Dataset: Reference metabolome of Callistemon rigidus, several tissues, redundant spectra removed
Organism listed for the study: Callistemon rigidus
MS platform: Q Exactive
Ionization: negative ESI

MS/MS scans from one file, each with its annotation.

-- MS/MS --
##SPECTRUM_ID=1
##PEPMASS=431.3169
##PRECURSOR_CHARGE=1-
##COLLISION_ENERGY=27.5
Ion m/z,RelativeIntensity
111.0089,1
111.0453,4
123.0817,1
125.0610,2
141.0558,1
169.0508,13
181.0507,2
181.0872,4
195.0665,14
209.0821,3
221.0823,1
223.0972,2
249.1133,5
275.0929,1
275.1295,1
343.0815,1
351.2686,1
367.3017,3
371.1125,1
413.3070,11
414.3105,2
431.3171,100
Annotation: Ion formula C27H43O4-; adduct and structure open. Class: Steroids and steroid derivatives.
Assigned peaks: 111.0089 = C5H3O3-; 111.0453 = C6H7O2-; 123.0817 = C8H11O-; 125.0610 = C7H9O2-; 141.0558 = C7H9O3-; 169.0508 = C8H9O4-; 181.0507 = C9H9O4-; 181.0872 = C10H13O3-; 195.0665 = C10H11O4-; 209.0821 = C11H13O4-; 221.0823 = C12H13O4-; 223.0972 = C12H15O4-; 249.1133 = C14H17O4-; 275.1295 = C16H19O4-; 351.2686 = C25H35O- loss of C2H8O3; 367.3017 = C26H39O- loss of CH2O2 + H2O; 413.3070 = C27H41O3- loss of H2O; 431.3171 = C27H43O4- (precursor)

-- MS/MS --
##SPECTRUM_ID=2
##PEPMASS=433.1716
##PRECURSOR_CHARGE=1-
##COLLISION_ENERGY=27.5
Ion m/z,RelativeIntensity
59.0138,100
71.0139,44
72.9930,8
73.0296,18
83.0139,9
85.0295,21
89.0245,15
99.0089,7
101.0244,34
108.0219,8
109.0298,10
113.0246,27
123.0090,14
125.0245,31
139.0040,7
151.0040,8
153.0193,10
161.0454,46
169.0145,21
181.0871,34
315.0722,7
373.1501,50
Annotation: Ion formula C19H29O11-; adduct and structure open.
Assigned peaks: 59.0138 = C2H3O2-; 71.0139 = C3H3O2-; 72.9930 = C2HO3-; 73.0296 = C3H5O2-; 83.0139 = C4H3O2-; 85.0295 = C4H5O2-; 89.0245 = C3H5O3-; 99.0089 = C4H3O3-; 101.0244 = C4H5O3-; 109.0298 = C6H5O2-; 113.0246 = C5H5O3-; 125.0245 = C6H5O3-; 153.0193 = C7H5O4-; 161.0454 = C6H9O5-; 169.0145 = C7H5O5-; 181.0871 = C10H13O3-; 315.0722 = C13H15O9-; 373.1501 = C17H25O9- loss of C2H4O2

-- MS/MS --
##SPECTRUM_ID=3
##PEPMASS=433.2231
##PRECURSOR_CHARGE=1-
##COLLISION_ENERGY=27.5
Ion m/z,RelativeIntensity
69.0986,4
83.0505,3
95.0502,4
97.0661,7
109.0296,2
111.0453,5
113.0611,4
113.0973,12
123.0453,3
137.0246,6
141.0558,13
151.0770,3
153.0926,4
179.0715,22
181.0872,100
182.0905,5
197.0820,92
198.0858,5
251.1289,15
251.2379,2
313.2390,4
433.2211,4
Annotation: Ion C24H33O7-, likely [M-H]- of C24H34O7; structure open.
Assigned peaks: 95.0502 = C6H7O-; 97.0661 = C6H9O-; 111.0453 = C6H7O2-; 113.0611 = C6H9O2-; 113.0973 = C7H13O-; 137.0246 = C7H5O3-; 141.0558 = C7H9O3-; 179.0715 = C10H11O3-; 181.0872 = C10H13O3-; 197.0820 = C10H13O4-; 251.1289 = C14H19O4-; 433.2211 = C24H33O7- (precursor)

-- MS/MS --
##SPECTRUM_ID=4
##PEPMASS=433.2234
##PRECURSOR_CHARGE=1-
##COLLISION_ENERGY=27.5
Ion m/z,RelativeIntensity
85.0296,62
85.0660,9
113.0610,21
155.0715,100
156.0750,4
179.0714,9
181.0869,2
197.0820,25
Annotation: Ion formula probably C24H33O7-.
Assigned peaks: 85.0296 = C4H5O2-; 85.0660 = C5H9O-; 113.0610 = C6H9O2-; 155.0715 = C8H11O3-; 179.0714 = C10H11O3-; 197.0820 = C10H13O4-

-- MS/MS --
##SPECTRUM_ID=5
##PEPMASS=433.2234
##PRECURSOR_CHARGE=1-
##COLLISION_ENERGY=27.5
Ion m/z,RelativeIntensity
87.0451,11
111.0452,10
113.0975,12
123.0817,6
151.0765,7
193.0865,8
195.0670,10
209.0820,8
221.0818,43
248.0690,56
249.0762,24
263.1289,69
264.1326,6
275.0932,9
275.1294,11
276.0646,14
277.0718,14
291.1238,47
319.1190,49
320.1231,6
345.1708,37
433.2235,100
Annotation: Ion C24H33O7-, likely [M-H]- of C24H34O7; structure open.
Assigned peaks: 87.0451 = C4H7O2-; 111.0452 = C6H7O2-; 113.0975 = C7H13O-; 123.0817 = C8H11O-; 151.0765 = C9H11O2-; 193.0865 = C11H13O3-; 195.0670 = C10H11O4-; 209.0820 = C11H13O4-; 221.0818 = C12H13O4-; 248.0690 = C13H12O5-•; 263.1289 = C15H19O4-; 275.0932 = C15H15O5-; 275.1294 = C16H19O4-; 276.0646 = C14H12O6-•; 277.0718 = C14H13O6-; 291.1238 = C16H19O5-; 319.1190 = C17H19O6-; 345.1708 = C20H25O5- loss of C4H8O2; 433.2235 = C24H33O7- (precursor)

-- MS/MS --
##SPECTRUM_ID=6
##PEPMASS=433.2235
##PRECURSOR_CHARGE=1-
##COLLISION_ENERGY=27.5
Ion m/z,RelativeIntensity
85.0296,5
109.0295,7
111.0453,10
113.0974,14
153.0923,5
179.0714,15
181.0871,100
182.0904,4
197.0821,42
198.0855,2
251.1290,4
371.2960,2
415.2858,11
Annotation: Ion C24H33O7-, likely [M-H]- of C24H34O7; structure open.
Assigned peaks: 85.0296 = C4H5O2-; 109.0295 = C6H5O2-; 111.0453 = C6H7O2-; 113.0974 = C7H13O-; 153.0923 = C9H13O2-; 179.0714 = C10H11O3-; 181.0871 = C10H13O3-; 197.0821 = C10H13O4-

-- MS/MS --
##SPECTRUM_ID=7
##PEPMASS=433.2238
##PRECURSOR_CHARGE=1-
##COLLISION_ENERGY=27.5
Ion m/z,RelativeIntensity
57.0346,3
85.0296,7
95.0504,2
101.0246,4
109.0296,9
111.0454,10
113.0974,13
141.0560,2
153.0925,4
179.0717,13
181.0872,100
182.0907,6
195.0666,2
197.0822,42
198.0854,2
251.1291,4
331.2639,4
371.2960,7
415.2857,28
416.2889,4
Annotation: Ion C24H33O7-, likely [M-H]- of C24H34O7; structure open.
Assigned peaks: 85.0296 = C4H5O2-; 101.0246 = C4H5O3-; 109.0296 = C6H5O2-; 111.0454 = C6H7O2-; 113.0974 = C7H13O-; 153.0925 = C9H13O2-; 179.0717 = C10H11O3-; 181.0872 = C10H13O3-; 197.0822 = C10H13O4-

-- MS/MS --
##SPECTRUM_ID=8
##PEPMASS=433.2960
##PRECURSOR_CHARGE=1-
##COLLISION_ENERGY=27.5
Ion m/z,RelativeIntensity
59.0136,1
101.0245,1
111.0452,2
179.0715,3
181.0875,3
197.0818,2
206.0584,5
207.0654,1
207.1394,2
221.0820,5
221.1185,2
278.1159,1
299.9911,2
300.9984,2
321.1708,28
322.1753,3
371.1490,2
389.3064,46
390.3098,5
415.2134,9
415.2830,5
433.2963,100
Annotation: Ion C26H41O5-, likely [M-H]- of C26H42O5; structure open.
Possible structures for C26H42O5 [M-H]- (probability): 5-octadecoxybenzene-1,3-dicarboxylic acid, CCCCCCCCCCCCCCCCCCOc1cc(C(=O)O)cc(C(=O)O)c1 (0.18); CC(CCC(C(=O)O)C(=O)O)C1CCC2C3CCC4CC(O)CCC4(C)C3CCC12C (0.09); CC(CCC(C(=O)O)C(=O)O)C1(O)CCC2C3CCC4CCCCC4(C)C3CCC21C (0.06); something else (0.67)
Assigned peaks: 179.0715 = C10H11O3-; 181.0875 = C10H13O3-; 197.0818 = C10H13O4-; 206.0584 = C11H10O4-•; 221.0820 = C12H13O4-; 321.1708 = C18H25O5-; 389.3064 = C25H41O3- loss of CO2; 433.2963 = C26H41O5- (precursor)
